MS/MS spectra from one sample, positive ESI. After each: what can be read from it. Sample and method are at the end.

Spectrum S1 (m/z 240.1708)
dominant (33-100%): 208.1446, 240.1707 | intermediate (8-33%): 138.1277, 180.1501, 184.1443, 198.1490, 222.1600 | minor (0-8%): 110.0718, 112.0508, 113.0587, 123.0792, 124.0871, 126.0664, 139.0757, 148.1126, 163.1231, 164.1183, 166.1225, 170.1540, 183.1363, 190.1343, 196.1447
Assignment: Composition C12H22N3O2+; not identified further. (p = 0.99). Retention time: 217 s.
Peak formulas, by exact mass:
- m/z 110.0718 C5H8N3+ (loss of C7H14O2)
- m/z 112.0508 C4H6N3O+ (loss of C8H16O)
- m/z 124.0871 C6H10N3+ (loss of C6H12O2)
- m/z 126.0664 C5H8N3O+ (loss of C7H14O)
- m/z 138.1277 C9H16N+ (loss of C3H6N2O2)
- m/z 139.0757 C8H11O2+ (loss of C4H11N3)
- m/z 148.1126 C10H14N+ (loss of C2H8N2O2)
- m/z 163.1231 C10H15N2+ (loss of C2H7NO2)
- m/z 164.1183 C9H14N3+ (loss of C3H8O2)
- m/z 166.1225 C10H16NO+ (loss of C2H6N2O)
- m/z 170.1540 C10H20NO+ (loss of C2H2N2O)
- m/z 180.1501 C10H18N3+ (loss of C2H4O2)
- m/z 184.1443 C9H18N3O+ (loss of C3H4O)
- m/z 190.1343 C11H16N3+ (loss of CH6O2)
- m/z 196.1447 C10H18N3O+ (loss of C2H4O)
- m/z 198.1490 C11H20NO2+ (loss of CH2N2)
- m/z 208.1446 C11H18N3O+ (loss of CH4O)
- m/z 222.1600 C12H20N3O+ (loss of H2O)
- m/z 240.1707 C12H22N3O2+ precursor

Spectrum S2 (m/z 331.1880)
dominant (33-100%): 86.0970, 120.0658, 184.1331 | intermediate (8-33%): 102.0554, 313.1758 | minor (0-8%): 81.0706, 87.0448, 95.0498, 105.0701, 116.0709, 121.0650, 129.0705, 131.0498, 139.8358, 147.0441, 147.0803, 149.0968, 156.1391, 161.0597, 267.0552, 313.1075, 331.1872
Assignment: Ion C15H27N2O6+, likely [M+H]+ of C15H26N2O6; structure open. Class: Carboxylic acids and derivatives. (p = 0.91). Retention time: 239 s.
Peak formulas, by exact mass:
- m/z 86.0970 C5H12N+
- m/z 102.0554 C4H8NO2+
- m/z 120.0658 C4H10NO3+
- m/z 184.1331 C10H18NO2+ (loss of C5H9NO4)
- m/z 313.1758 C15H25N2O5+ (loss of H2O)
- m/z 331.1872 C15H27N2O6+ precursor

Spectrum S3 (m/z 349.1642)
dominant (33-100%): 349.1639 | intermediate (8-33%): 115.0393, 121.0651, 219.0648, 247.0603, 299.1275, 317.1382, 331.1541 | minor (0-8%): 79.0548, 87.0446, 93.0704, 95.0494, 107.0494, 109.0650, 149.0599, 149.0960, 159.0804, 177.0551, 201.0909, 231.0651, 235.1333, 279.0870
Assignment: Composition C19H25O6+; not identified further. (p = 0.99). Retention time: 245 s.
Peak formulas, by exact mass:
- m/z 79.0548 C6H7+
- m/z 87.0446 C4H7O2+
- m/z 93.0704 C7H9+
- m/z 95.0494 C6H7O+
- m/z 107.0494 C7H7O+
- m/z 109.0650 C7H9O+
- m/z 115.0393 C5H7O3+
- m/z 121.0651 C8H9O+
- m/z 149.0599 C9H9O2+
- m/z 149.0960 C10H13O+
- m/z 159.0804 C11H11O+ (loss of C8H14O5)
- m/z 177.0551 C10H9O3+ (loss of C9H16O3)
- m/z 201.0909 C13H13O2+ (loss of C6H12O4)
- m/z 219.0648 C12H11O4+ (loss of C7H14O2)
- m/z 231.0651 C13H11O4+ (loss of C6H14O2)
- m/z 235.1333 C14H19O3+ (loss of C5H6O3)
- m/z 247.0603 C13H11O5+ (loss of C6H14O)
- m/z 279.0870 C14H15O6+ (loss of C5H10)
- m/z 299.1275 C18H19O4+ (loss of CH6O2)
- m/z 317.1382 C18H21O5+ (loss of CH4O)
- m/z 331.1541 C19H23O5+ (loss of H2O)
- m/z 349.1639 C19H25O6+ precursor

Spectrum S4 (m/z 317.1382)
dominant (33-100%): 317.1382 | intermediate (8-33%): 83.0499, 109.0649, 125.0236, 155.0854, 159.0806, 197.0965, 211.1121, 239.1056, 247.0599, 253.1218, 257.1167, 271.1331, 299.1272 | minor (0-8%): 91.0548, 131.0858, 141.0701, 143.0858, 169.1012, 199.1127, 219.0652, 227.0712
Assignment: Composition C18H21O5+; not identified further. (p = 0.99). Retention time: 246 s.
Peak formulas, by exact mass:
- m/z 83.0499 C5H7O+
- m/z 91.0548 C7H7+
- m/z 109.0649 C7H9O+
- m/z 125.0236 C6H5O3+ (loss of C12H16O2)
- m/z 131.0858 C10H11+ (loss of C8H10O5)
- m/z 141.0701 C11H9+ (loss of C7H12O5)
- m/z 143.0858 C11H11+ (loss of C7H10O5)
- m/z 155.0854 C12H11+ (loss of C6H10O5)
- m/z 159.0806 C11H11O+ (loss of C7H10O4)
- m/z 169.1012 C13H13+ (loss of C5H8O5)
- m/z 197.0965 C14H13O+ (loss of C4H8O4)
- m/z 199.1127 C14H15O+ (loss of C4H6O4)
- m/z 211.1121 C15H15O+ (loss of C3H6O4)
- m/z 219.0652 C12H11O4+ (loss of C6H10O)
- m/z 227.0712 C14H11O3+ (loss of C4H10O2)
- m/z 247.0599 C13H11O5+ (loss of C5H10)
- m/z 253.1218 C17H17O2+ (loss of CH2O2 + H2O)
- m/z 257.1167 C16H17O3+ (loss of C2H4O2)
- m/z 271.1331 C17H19O3+ (loss of CH2O2)
- m/z 299.1272 C18H19O4+ (loss of H2O)
- m/z 317.1382 C18H21O5+ precursor

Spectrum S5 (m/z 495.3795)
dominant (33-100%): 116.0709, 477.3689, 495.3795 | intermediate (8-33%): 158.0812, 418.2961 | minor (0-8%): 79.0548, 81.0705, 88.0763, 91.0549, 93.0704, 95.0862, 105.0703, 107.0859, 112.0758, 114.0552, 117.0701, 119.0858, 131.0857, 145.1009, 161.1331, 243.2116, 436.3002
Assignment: Ion formula probably C28H51N2O5+. (p = 0.62). Retention time: 249 s.
Peak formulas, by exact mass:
- m/z 79.0548 C6H7+
- m/z 81.0705 C6H9+
- m/z 88.0763 C4H10NO+
- m/z 91.0549 C7H7+
- m/z 93.0704 C7H9+
- m/z 95.0862 C7H11+
- m/z 105.0703 C8H9+
- m/z 107.0859 C8H11+
- m/z 112.0758 C6H10NO+
- m/z 114.0552 C5H8NO2+
- m/z 116.0709 C5H10NO2+
- m/z 117.0701 C9H9+
- m/z 119.0858 C9H11+
- m/z 131.0857 C10H11+
- m/z 145.1009 C11H13+
- m/z 158.0812 C7H12NO3+
- m/z 161.1331 C12H17+
- m/z 243.2116 C18H27+
- m/z 418.2961 C25H40NO4+ (loss of C3H11NO)
- m/z 477.3689 C28H49N2O4+ (loss of H2O)
- m/z 495.3795 C28H51N2O5+ precursor

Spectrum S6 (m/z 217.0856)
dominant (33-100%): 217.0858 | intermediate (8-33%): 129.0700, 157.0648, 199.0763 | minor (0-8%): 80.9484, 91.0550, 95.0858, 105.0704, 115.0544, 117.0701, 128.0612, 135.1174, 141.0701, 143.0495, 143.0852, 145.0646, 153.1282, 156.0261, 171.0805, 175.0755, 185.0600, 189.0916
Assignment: Composition C13H13O3+; not identified further. (p = 0.99). Retention time: 257 s.
Peak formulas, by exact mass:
- m/z 91.0550 C7H7+ (loss of C6H6O3)
- m/z 105.0704 C8H9+ (loss of C5H4O3)
- m/z 115.0544 C9H7+ (loss of C4H6O3)
- m/z 117.0701 C9H9+ (loss of C4H4O3)
- m/z 129.0700 C10H9+ (loss of C3H4O3)
- m/z 141.0701 C11H9+ (loss of C2H4O3)
- m/z 143.0495 C10H7O+ (loss of C3H6O2)
- m/z 143.0852 C11H11+ (loss of C2H2O3)
- m/z 145.0646 C10H9O+ (loss of C3H4O2)
- m/z 157.0648 C11H9O+ (loss of C2H4O2)
- m/z 171.0805 C12H11O+ (loss of CH2O2)
- m/z 175.0755 C11H11O2+ (loss of C2H2O)
- m/z 185.0600 C12H9O2+ (loss of CH4O)
- m/z 189.0916 C12H13O2+ (loss of CO)
- m/z 199.0763 C13H11O2+ (loss of H2O)
- m/z 217.0858 C13H13O3+ precursor

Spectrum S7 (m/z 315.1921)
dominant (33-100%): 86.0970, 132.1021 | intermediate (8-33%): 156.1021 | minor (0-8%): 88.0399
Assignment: Ion C15H27N2O5+, likely [M+H]+ of C15H26N2O5; structure open. Class: Carboxylic acids and derivatives. (p = 0.98). Retention time: 258 s.
Peak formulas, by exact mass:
- m/z 86.0970 C5H12N+
- m/z 132.1021 C6H14NO2+ (loss of C9H13NO3)
- m/z 156.1021 C8H14NO2+ (loss of C7H13NO3)

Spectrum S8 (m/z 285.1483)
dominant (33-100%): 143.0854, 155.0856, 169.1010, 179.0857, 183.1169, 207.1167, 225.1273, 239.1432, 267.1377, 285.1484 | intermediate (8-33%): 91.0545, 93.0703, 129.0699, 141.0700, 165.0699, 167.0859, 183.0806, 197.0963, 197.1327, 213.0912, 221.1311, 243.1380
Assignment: Composition C18H21O3+; not identified further. (p = 0.99). Retention time: 259 s.
Peak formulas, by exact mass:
- m/z 91.0545 C7H7+ (loss of C11H14O3)
- m/z 93.0703 C7H9+ (loss of C11H12O3)
- m/z 129.0699 C10H9+ (loss of C8H12O3)
- m/z 141.0700 C11H9+ (loss of C7H12O3)
- m/z 143.0854 C11H11+ (loss of C7H10O3)
- m/z 155.0856 C12H11+ (loss of C6H10O3)
- m/z 165.0699 C13H9+ (loss of C5H12O3)
- m/z 167.0859 C13H11+ (loss of C5H10O3)
- m/z 169.1010 C13H13+ (loss of C5H8O3)
- m/z 179.0857 C14H11+ (loss of C4H10O3)
- m/z 183.0806 C13H11O+ (loss of C5H10O2)
- m/z 183.1169 C14H15+ (loss of C4H6O3)
- m/z 197.0963 C14H13O+ (loss of C4H8O2)
- m/z 197.1327 C15H17+ (loss of C3H4O3)
- m/z 207.1167 C16H15+ (loss of C2H6O3)
- m/z 213.0912 C14H13O2+ (loss of C4H8O)
- m/z 225.1273 C16H17O+ (loss of C2H4O2)
- m/z 239.1432 C17H19O+ (loss of CH2O2)
- m/z 243.1380 C16H19O2+ (loss of C2H2O)
- m/z 267.1377 C18H19O2+ (loss of H2O)
- m/z 285.1484 C18H21O3+ precursor

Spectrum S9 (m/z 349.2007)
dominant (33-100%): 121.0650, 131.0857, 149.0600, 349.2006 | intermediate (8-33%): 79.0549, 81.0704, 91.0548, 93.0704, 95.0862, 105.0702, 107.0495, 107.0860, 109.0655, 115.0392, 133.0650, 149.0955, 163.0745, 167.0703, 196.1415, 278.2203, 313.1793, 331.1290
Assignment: Composition C20H29O5+; not identified further. (p = 1.00). Retention time: 262 s.
Peak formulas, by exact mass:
- m/z 79.0549 C6H7+
- m/z 81.0704 C6H9+
- m/z 91.0548 C7H7+
- m/z 93.0704 C7H9+
- m/z 95.0862 C7H11+
- m/z 105.0702 C8H9+
- m/z 107.0495 C7H7O+
- m/z 107.0860 C8H11+
- m/z 109.0655 C7H9O+
- m/z 115.0392 C5H7O3+
- m/z 121.0650 C8H9O+
- m/z 131.0857 C10H11+
- m/z 133.0650 C9H9O+
- m/z 149.0600 C9H9O2+
- m/z 149.0955 C10H13O+
- m/z 167.0703 C9H11O3+ (loss of C11H18O2)
- m/z 313.1793 C20H25O3+ (loss of 2 H2O)
- m/z 349.2006 C20H29O5+ precursor

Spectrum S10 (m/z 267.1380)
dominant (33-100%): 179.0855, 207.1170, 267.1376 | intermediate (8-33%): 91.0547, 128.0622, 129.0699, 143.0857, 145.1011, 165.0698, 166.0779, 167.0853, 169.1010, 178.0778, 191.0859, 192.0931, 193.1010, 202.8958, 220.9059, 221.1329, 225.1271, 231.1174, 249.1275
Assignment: Composition C18H19O2+; not identified further. (p = 1.00). Retention time: 264 s.
Peak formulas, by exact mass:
- m/z 91.0547 C7H7+ (loss of C11H12O2)
- m/z 128.0622 C10H8+•
- m/z 129.0699 C10H9+ (loss of C8H10O2)
- m/z 143.0857 C11H11+ (loss of C7H8O2)
- m/z 145.1011 C11H13+ (loss of C7H6O2)
- m/z 165.0698 C13H9+ (loss of C5H10O2)
- m/z 166.0779 C13H10+•
- m/z 167.0853 C13H11+ (loss of C5H8O2)
- m/z 169.1010 C13H13+ (loss of C5H6O2)
- m/z 178.0778 C14H10+•
- m/z 179.0855 C14H11+ (loss of C4H8O2)
- m/z 191.0859 C15H11+ (loss of C3H8O2)
- m/z 192.0931 C15H12+•
- m/z 193.1010 C15H13+ (loss of C3H6O2)
- m/z 207.1170 C16H15+ (loss of C2H4O2)
- m/z 221.1329 C17H17+ (loss of CH2O2)
- m/z 225.1271 C16H17O+ (loss of C2H2O)
- m/z 231.1174 C18H15+ (loss of 2 H2O)
- m/z 249.1275 C18H17O+ (loss of H2O)
- m/z 267.1376 C18H19O2+ precursor

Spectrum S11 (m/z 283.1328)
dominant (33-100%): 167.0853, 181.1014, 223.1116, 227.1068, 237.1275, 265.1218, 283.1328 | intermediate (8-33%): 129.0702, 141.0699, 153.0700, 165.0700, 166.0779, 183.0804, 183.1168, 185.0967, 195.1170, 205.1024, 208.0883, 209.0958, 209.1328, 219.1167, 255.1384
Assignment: Composition C18H19O3+; not identified further. (p = 0.99). Retention time: 265 s.
Peak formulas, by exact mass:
- m/z 129.0702 C10H9+ (loss of C8H10O3)
- m/z 141.0699 C11H9+ (loss of C7H10O3)
- m/z 153.0700 C12H9+ (loss of C6H10O3)
- m/z 165.0700 C13H9+ (loss of C5H10O3)
- m/z 166.0779 C13H10+•
- m/z 167.0853 C13H11+ (loss of C5H8O3)
- m/z 181.1014 C14H13+ (loss of C4H6O3)
- m/z 183.0804 C13H11O+ (loss of C5H8O2)
- m/z 183.1168 C14H15+ (loss of C4H4O3)
- m/z 185.0967 C13H13O+ (loss of C5H6O2)
- m/z 195.1170 C15H15+ (loss of C3H4O3)
- m/z 205.1024 C16H13+ (loss of C2H6O3)
- m/z 208.0883 C15H12O+•
- m/z 209.0958 C15H13O+ (loss of C3H6O2)
- m/z 209.1328 C16H17+ (loss of C2H2O3)
- m/z 219.1167 C17H15+ (loss of CH2O2 + H2O)
- m/z 223.1116 C16H15O+ (loss of C2H4O2)
- m/z 227.1068 C15H15O2+ (loss of C3H4O)
- m/z 237.1275 C17H17O+ (loss of CH2O2)
- m/z 255.1384 C17H19O2+ (loss of CO)
- m/z 265.1218 C18H17O2+ (loss of H2O)
- m/z 283.1328 C18H19O3+ precursor

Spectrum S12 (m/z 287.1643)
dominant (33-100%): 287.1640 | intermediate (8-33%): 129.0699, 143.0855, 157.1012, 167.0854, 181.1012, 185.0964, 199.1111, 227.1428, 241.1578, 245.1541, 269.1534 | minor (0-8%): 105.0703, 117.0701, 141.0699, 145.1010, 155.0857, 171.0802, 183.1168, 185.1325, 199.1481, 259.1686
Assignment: Composition C18H23O3+; not identified further. (p = 1.00). Retention time: 272 s.
Peak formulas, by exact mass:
- m/z 105.0703 C8H9+ (loss of C10H14O3)
- m/z 117.0701 C9H9+ (loss of C9H14O3)
- m/z 129.0699 C10H9+ (loss of C8H14O3)
- m/z 141.0699 C11H9+ (loss of C7H14O3)
- m/z 143.0855 C11H11+ (loss of C7H12O3)
- m/z 145.1010 C11H13+ (loss of C7H10O3)
- m/z 155.0857 C12H11+ (loss of C6H12O3)
- m/z 157.1012 C12H13+ (loss of C6H10O3)
- m/z 167.0854 C13H11+ (loss of C5H12O3)
- m/z 171.0802 C12H11O+ (loss of C6H12O2)
- m/z 181.1012 C14H13+ (loss of C4H10O3)
- m/z 183.1168 C14H15+ (loss of C4H8O3)
- m/z 185.0964 C13H13O+ (loss of C5H10O2)
- m/z 185.1325 C14H17+ (loss of C4H6O3)
- m/z 199.1481 C15H19+ (loss of C3H4O3)
- m/z 227.1428 C16H19O+ (loss of C2H4O2)
- m/z 245.1541 C16H21O2+ (loss of C2H2O)
- m/z 269.1534 C18H21O2+ (loss of H2O)
- m/z 287.1640 C18H23O3+ precursor

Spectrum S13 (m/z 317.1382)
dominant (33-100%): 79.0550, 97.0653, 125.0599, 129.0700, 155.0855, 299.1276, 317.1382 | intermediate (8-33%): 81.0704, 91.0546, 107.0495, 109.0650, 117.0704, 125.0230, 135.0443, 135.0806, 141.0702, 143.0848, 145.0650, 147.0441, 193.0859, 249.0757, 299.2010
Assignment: Composition C18H21O5+; not identified further. (p = 1.00). Retention time: 273 s.
Peak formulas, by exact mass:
- m/z 79.0550 C6H7+
- m/z 81.0704 C6H9+
- m/z 91.0546 C7H7+
- m/z 97.0653 C6H9O+
- m/z 107.0495 C7H7O+
- m/z 109.0650 C7H9O+
- m/z 117.0704 C9H9+
- m/z 125.0230 C6H5O3+ (loss of C12H16O2)
- m/z 125.0599 C7H9O2+ (loss of C11H12O3)
- m/z 129.0700 C10H9+ (loss of C8H12O5)
- m/z 135.0443 C8H7O2+ (loss of C10H14O3)
- m/z 135.0806 C9H11O+ (loss of C9H10O4)
- m/z 141.0702 C11H9+ (loss of C7H12O5)
- m/z 145.0650 C10H9O+ (loss of C8H12O4)
- m/z 147.0441 C9H7O2+ (loss of C9H14O3)
- m/z 155.0855 C12H11+ (loss of C6H10O5)
- m/z 193.0859 C11H13O3+ (loss of C7H8O2)
- m/z 249.0757 C13H13O5+ (loss of C5H8)
- m/z 299.1276 C18H19O4+ (loss of H2O)
- m/z 317.1382 C18H21O5+ precursor

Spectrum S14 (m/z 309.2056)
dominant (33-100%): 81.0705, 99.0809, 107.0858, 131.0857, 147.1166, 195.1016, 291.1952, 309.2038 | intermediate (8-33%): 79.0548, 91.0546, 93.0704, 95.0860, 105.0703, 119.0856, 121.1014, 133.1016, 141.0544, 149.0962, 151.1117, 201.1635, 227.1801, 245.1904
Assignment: No confident match or formula. Retention time: 279 s.

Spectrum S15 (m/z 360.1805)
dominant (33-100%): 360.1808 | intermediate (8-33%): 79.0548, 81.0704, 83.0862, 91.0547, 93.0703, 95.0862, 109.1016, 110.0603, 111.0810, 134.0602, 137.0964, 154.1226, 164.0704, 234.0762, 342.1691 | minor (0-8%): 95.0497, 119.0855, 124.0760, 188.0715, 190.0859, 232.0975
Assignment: Composition C20H26NO5+; not identified further. (p = 0.99). Retention time: 280 s.
Peak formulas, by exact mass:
- m/z 79.0548 C6H7+
- m/z 81.0704 C6H9+
- m/z 83.0862 C6H11+
- m/z 91.0547 C7H7+
- m/z 93.0703 C7H9+
- m/z 95.0497 C6H7O+
- m/z 95.0862 C7H11+
- m/z 109.1016 C8H13+
- m/z 110.0603 C6H8NO+
- m/z 111.0810 C7H11O+
- m/z 119.0855 C9H11+
- m/z 124.0760 C7H10NO+
- m/z 134.0602 C8H8NO+
- m/z 137.0964 C9H13O+
- m/z 154.1226 C9H16NO+
- m/z 164.0704 C9H10NO2+ (loss of C11H16O3)
- m/z 188.0715 C11H10NO2+ (loss of C9H16O3)
- m/z 190.0859 C11H12NO2+ (loss of C9H14O3)
- m/z 232.0975 C13H14NO3+ (loss of C7H12O2)
- m/z 234.0762 C12H12NO4+ (loss of C8H14O)
- m/z 360.1808 C20H26NO5+ precursor

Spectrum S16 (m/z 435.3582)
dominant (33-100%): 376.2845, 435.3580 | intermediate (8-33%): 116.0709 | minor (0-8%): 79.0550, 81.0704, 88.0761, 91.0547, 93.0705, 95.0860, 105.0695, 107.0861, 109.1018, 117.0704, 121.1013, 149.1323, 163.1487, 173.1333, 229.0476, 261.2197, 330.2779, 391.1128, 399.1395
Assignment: Composition C26H47N2O3+; not identified further. (p = 0.95). Retention time: 281 s.
Peak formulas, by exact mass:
- m/z 79.0550 C6H7+
- m/z 81.0704 C6H9+
- m/z 91.0547 C7H7+
- m/z 93.0705 C7H9+
- m/z 95.0860 C7H11+
- m/z 107.0861 C8H11+
- m/z 116.0709 C5H10NO2+
- m/z 121.1013 C9H13+
- m/z 376.2845 C23H38NO3+ (loss of C3H9N)
- m/z 435.3580 C26H47N2O3+ precursor

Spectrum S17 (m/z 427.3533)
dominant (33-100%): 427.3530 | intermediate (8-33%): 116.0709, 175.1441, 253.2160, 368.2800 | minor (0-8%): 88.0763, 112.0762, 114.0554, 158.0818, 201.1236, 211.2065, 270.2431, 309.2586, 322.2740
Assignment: Composition C24H47N2O4+; not identified further. Class: Carboxylic acids and derivatives. (p = 0.93). Retention time: 283 s.
Peak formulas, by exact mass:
- m/z 88.0763 C4H10NO+
- m/z 112.0762 C6H10NO+
- m/z 116.0709 C5H10NO2+
- m/z 158.0818 C7H12NO3+
- m/z 175.1441 C8H19N2O2+
- m/z 201.1236 C9H17N2O3+
- m/z 211.2065 C14H27O+
- m/z 253.2160 C16H29O2+ (loss of C8H18N2O2)
- m/z 270.2431 C16H32NO2+ (loss of C8H15NO2)
- m/z 322.2740 C20H36NO2+ (loss of C4H11NO2)
- m/z 368.2800 C21H38NO4+ (loss of C3H9N)
- m/z 427.3530 C24H47N2O4+ precursor

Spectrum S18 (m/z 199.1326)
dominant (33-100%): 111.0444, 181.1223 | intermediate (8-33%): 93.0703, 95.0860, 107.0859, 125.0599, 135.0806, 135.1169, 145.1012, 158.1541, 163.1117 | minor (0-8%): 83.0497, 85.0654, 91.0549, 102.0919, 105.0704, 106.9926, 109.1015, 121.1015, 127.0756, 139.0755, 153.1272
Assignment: Composition C11H19O3+; not identified further. (p = 1.00). Retention time: 283 s.
Peak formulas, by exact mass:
- m/z 83.0497 C5H7O+ (loss of C6H12O2)
- m/z 85.0654 C5H9O+ (loss of C6H10O2)
- m/z 93.0703 C7H9+ (loss of C4H10O3)
- m/z 95.0860 C7H11+ (loss of C4H8O3)
- m/z 107.0859 C8H11+ (loss of C3H8O3)
- m/z 111.0444 C6H7O2+ (loss of C5H12O)
- m/z 125.0599 C7H9O2+ (loss of C4H10O)
- m/z 135.0806 C9H11O+ (loss of C2H8O2)
- m/z 135.1169 C10H15+ (loss of CH2O2 + H2O)
- m/z 139.0755 C8H11O2+ (loss of C3H8O)
- m/z 145.1012 C11H13+ (loss of 3 H2O)
- m/z 153.1272 C10H17O+ (loss of CH2O2)
- m/z 163.1117 C11H15O+ (loss of 2 H2O)
- m/z 181.1223 C11H17O2+ (loss of H2O)

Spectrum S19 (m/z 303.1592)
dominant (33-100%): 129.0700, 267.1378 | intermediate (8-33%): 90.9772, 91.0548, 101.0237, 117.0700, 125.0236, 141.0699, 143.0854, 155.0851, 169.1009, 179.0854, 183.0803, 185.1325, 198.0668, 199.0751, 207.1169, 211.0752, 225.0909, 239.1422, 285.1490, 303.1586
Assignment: Composition C18H23O4+; not identified further. (p = 0.98). Retention time: 294 s.
Peak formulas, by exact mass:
- m/z 91.0548 C7H7+
- m/z 101.0237 C4H5O3+
- m/z 117.0700 C9H9+ (loss of C9H14O4)
- m/z 125.0236 C6H5O3+ (loss of C12H18O)
- m/z 129.0700 C10H9+ (loss of C8H14O4)
- m/z 141.0699 C11H9+ (loss of C7H14O4)
- m/z 143.0854 C11H11+ (loss of C7H12O4)
- m/z 155.0851 C12H11+ (loss of C6H12O4)
- m/z 169.1009 C13H13+ (loss of C5H10O4)
- m/z 183.0803 C13H11O+ (loss of C5H12O3)
- m/z 185.1325 C14H17+ (loss of C4H6O4)
- m/z 199.0751 C13H11O2+ (loss of C5H12O2)
- m/z 207.1169 C16H15+ (loss of C2H8O4)
- m/z 225.0909 C15H13O2+ (loss of C3H10O2)
- m/z 267.1378 C18H19O2+ (loss of 2 H2O)
- m/z 285.1490 C18H21O3+ (loss of H2O)
- m/z 303.1586 C18H23O4+ precursor

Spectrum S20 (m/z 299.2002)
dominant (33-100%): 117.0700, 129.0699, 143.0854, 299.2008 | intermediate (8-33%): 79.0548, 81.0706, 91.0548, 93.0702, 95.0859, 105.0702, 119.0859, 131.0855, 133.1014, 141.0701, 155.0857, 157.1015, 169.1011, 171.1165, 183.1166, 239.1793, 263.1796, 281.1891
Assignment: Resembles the [M+H-H2O]+ spectrum of FA 20:5;O (m/z 301.2162); the precursor differs by -H2. Ion formula C20H27O2+. The scaffold is a hypothesis. Retention time: 295 s.
Peak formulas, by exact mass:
- m/z 79.0548 C6H7+
- m/z 81.0706 C6H9+
- m/z 91.0548 C7H7+
- m/z 93.0702 C7H9+
- m/z 95.0859 C7H11+
- m/z 105.0702 C8H9+ (loss of C12H18O2)
- m/z 117.0700 C9H9+ (loss of C11H18O2)
- m/z 119.0859 C9H11+ (loss of C11H16O2)
- m/z 129.0699 C10H9+ (loss of C10H18O2)
- m/z 131.0855 C10H11+ (loss of C10H16O2)
- m/z 133.1014 C10H13+ (loss of C10H14O2)
- m/z 141.0701 C11H9+ (loss of C9H18O2)
- m/z 143.0854 C11H11+ (loss of C9H16O2)
- m/z 155.0857 C12H11+ (loss of C8H16O2)
- m/z 157.1015 C12H13+ (loss of C8H14O2)
- m/z 169.1011 C13H13+ (loss of C7H14O2)
- m/z 171.1165 C13H15+ (loss of C7H12O2)
- m/z 183.1166 C14H15+ (loss of C6H12O2)
- m/z 239.1793 C18H23+ (loss of C2H4O2)
- m/z 263.1796 C20H23+ (loss of 2 H2O)
- m/z 299.2008 C20H27O2+ precursor

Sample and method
Organism: Stachytarpheta cayennensis
Instrument: Q Exactive
Preparation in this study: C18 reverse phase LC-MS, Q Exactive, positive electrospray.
Material: plant
Method: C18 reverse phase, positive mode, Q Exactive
Latitude and longitude as deposited: 21.64 N, 158.07 W
Extract: methanol-water (4:1)
Study: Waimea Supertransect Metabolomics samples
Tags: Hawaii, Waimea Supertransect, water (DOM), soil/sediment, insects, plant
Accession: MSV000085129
